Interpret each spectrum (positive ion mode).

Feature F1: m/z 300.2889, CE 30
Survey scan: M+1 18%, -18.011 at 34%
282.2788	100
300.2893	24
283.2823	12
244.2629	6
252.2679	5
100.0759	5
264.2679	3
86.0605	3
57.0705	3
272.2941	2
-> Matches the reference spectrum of SPB 18:1;O2: C18H37NO2, ion [M+H]+. RT 782 s.

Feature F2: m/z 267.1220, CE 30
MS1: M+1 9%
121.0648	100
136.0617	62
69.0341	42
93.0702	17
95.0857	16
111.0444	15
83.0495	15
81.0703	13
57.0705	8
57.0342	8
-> Ion formula C14H19O5+; adduct and structure open. RT 783 s.

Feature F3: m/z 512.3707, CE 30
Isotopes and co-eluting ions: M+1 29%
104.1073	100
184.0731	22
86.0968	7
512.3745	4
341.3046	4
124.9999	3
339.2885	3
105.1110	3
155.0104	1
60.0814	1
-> Assigned ions: 184.0731 C5H15NO4P+, 104.1073 C5H14NO+. Likely formula C25H54NO7P ([M+H]+, ion C25H55NO7P+). RT 784 s.
Candidates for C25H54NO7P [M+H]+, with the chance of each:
1-O-(2-methoxyhexadecyl)-glycerol-3-phosphocholine, CCCCCCCCCCCCCCC(COCC(O)COP(=O)([O-])OCC[N+](C)(C)C)OC, p=0.47
none of these, p=0.53

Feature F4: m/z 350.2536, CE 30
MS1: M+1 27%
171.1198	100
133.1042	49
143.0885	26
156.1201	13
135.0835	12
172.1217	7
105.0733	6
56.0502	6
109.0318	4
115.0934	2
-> No confident match or formula. RT 790 s.

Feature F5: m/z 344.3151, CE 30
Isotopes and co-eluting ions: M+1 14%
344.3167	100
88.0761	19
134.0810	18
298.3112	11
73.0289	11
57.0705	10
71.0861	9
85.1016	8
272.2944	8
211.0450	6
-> Peaks explained: 134.0810 C5H12NO3+, 88.0761 C4H10NO+. Ion formula C20H42NO3+; adduct and structure open. RT 795 s.

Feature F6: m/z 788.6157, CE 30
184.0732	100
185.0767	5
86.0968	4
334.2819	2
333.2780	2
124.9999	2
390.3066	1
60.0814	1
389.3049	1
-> Peaks explained: 184.0732 C5H15NO4P+, 86.0968 C5H12N+. Likely formula C44H86NO8P ([M+H]+, ion C44H87NO8P+). RT 797 s.

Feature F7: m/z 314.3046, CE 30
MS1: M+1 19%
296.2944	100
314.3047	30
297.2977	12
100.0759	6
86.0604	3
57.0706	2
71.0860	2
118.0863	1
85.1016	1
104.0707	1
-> Peaks explained: 296.2944 C19H38NO+, 100.0759 C5H10NO+. Likely formula C19H39NO2 ([M+H]+, ion C19H40NO2+). RT 797 s.

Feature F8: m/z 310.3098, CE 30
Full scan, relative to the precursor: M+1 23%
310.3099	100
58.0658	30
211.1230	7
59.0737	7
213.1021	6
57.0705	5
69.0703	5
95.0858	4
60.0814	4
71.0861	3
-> Fragment formulas: 69.0703 C5H9+, 58.0658 C3H8N+, 57.0705 C4H9+. Ion formula C20H40NO+; adduct and structure open. RT 798 s.

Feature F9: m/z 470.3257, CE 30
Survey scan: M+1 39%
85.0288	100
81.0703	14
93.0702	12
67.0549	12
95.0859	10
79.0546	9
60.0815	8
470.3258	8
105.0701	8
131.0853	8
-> Assigned ions: 93.0702 C7H9+, 85.0288 C4H5O2+, 81.0703 C6H9+, 67.0549 C5H7+. Ion formula C29H44NO4+; adduct and structure open. Class: Fatty Acyls. RT 800 s.

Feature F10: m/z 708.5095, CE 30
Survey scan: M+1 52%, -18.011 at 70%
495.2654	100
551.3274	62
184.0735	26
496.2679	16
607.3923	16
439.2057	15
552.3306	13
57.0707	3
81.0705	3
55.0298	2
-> Unknown. RT 800 s.

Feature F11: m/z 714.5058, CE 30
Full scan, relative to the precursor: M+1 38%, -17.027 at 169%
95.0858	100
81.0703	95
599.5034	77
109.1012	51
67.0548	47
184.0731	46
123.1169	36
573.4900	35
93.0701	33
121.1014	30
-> Ion formula C39H73NO8P+; adduct and structure open. RT 801 s.

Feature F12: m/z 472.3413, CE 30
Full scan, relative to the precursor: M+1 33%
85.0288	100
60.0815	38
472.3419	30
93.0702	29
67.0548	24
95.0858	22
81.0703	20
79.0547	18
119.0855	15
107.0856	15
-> Fragments: 93.0702 C7H9+, 85.0288 C4H5O2+, 60.0815 C3H10N+. Ion formula C29H46NO4+; adduct and structure open. RT 802 s.

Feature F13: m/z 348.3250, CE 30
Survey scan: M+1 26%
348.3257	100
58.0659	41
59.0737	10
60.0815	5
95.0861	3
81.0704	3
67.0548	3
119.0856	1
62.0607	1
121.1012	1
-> Ion formula C23H42NO+; adduct and structure open. RT 803 s.

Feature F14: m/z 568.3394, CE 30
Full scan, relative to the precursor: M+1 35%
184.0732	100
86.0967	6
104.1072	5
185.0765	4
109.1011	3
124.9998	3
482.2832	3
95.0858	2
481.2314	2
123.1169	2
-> lysophosphatidylcholine; LPC 22:6; C30H50NO7P; [M+H]+. RT 803 s.

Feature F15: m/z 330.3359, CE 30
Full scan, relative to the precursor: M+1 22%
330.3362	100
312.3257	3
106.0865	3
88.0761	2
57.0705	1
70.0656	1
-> Ion formula C20H44NO2+; adduct and structure open. RT 804 s.

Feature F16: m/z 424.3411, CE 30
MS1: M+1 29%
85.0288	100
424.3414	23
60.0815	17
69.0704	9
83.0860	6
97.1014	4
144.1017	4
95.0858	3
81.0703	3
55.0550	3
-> Ion formula C25H46NO4+; adduct and structure open. Class: Fatty Acyls. RT 805 s.

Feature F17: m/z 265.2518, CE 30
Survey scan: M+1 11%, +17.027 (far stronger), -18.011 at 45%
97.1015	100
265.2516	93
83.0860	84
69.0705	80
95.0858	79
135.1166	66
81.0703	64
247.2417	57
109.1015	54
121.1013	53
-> Likely formula C18H34O2 ([M+H-H2O]+, ion C18H33O+). RT 808 s.

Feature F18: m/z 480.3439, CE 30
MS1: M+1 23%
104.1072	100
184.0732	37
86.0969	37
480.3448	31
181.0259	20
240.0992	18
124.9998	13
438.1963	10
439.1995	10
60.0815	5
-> Main product ions: 240.0992 C8H19NO5P+, 184.0732 C5H15NO4P+, 181.0259 C5H10O5P+, 124.9998 C2H6O4P+, 104.1072 C5H14NO+, 86.0969 C5H12N+. Likely formula C24H50NO6P ([M+H]+, ion C24H51NO6P+). Class: Glycerophospholipids. RT 813 s.

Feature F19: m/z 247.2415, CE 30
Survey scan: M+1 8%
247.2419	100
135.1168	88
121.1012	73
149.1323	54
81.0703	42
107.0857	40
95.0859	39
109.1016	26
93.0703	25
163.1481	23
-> Assigned ions: 149.1323 C11H17+, 135.1168 C10H15+, 121.1012 C9H13+, 107.0857 C8H11+, 95.0859 C7H11+, 81.0703 C6H9+. Ion formula C18H31+; adduct and structure open. RT 813 s.

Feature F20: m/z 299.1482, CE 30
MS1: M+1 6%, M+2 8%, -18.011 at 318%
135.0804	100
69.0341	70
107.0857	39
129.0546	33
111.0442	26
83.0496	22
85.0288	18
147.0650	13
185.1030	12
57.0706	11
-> Likely formula C15H22O6 ([M+H]+, ion C15H23O6+). RT 815 s.
Candidates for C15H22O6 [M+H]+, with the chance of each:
Cc1ccc(C2OCC(O)C(C(O)C(O)CO)O2)cc1C, p=0.14
Cc1ccc(C2OC(CO)C(O)C(C(O)CO)O2)cc1C, p=0.11
Cc1ccc(C2OCC(O)C(C(O)C(O)CO)O2)c(C)c1, p=0.05
none of these, p=0.70

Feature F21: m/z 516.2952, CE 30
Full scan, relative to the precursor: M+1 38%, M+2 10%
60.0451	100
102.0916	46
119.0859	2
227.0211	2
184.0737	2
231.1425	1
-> Not annotated. RT 815 s.

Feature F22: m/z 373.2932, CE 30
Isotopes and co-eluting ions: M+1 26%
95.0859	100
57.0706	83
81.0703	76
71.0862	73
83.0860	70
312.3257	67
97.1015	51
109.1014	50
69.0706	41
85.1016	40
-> Likely formula C21H40O5 ([M+H]+, ion C21H41O5+). RT 816 s.

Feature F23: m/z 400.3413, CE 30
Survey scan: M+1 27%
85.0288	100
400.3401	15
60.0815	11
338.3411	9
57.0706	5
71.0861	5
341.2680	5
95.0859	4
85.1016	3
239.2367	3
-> Ion formula C23H46NO4+; adduct and structure open. RT 817 s.

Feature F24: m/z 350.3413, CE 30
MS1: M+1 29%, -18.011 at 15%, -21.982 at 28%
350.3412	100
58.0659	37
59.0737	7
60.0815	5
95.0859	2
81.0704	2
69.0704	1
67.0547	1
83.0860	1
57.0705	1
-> Ion formula C23H44NO+; adduct and structure open. RT 817 s.

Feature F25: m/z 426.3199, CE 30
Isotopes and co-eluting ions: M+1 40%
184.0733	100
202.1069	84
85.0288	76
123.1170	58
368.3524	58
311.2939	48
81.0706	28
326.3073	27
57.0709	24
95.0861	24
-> Peaks explained: 202.1069 C9H16NO4+, 85.0288 C4H5O2+. Lipid: CAR 17:2;O (C24H43NO5, [M+H]+). RT 818 s.

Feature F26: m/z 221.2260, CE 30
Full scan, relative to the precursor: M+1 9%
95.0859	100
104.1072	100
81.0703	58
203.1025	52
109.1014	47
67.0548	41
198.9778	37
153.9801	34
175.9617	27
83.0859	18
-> Ion formula C16H29+; adduct and structure open. RT 819 s.

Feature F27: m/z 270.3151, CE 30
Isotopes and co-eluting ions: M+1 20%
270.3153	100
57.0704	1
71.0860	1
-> Main product ions: 71.0860 C5H11+, 57.0704 C4H9+. Ion formula C18H40N+; adduct and structure open. RT 820 s.

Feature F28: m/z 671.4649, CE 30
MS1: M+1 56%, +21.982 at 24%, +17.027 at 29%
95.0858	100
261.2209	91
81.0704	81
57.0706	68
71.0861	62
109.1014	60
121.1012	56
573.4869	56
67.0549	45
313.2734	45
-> Fragment formulas: 261.2209 C18H29O+, 95.0858 C7H11+. Likely formula C37H67O8P ([M+H]+, ion C37H68O8P+). RT 820 s.

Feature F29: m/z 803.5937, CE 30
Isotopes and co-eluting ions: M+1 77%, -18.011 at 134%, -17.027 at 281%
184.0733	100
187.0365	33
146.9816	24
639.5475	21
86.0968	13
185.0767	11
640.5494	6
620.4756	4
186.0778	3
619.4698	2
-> Unknown. RT 820 s.

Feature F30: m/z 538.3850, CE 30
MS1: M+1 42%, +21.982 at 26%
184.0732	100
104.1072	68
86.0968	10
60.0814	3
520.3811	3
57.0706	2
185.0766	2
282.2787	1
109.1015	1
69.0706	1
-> Fragments: 184.0732 C5H15NO4P+, 104.1072 C5H14NO+, 86.0968 C5H12N+. Level 3: LPC 19:0 | C27H56NO7P | [M+H]+. RT 820 s.

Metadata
Source: Mus musculus
Instrument: Thermo Q Exactive Orbitrap
This injection: strain: C57BL/6; method: positive mode; material: kidney; time: day 21 after surgery; treatment: unilateral ischemia-reperfusion (UIR); surgery: UIR
Data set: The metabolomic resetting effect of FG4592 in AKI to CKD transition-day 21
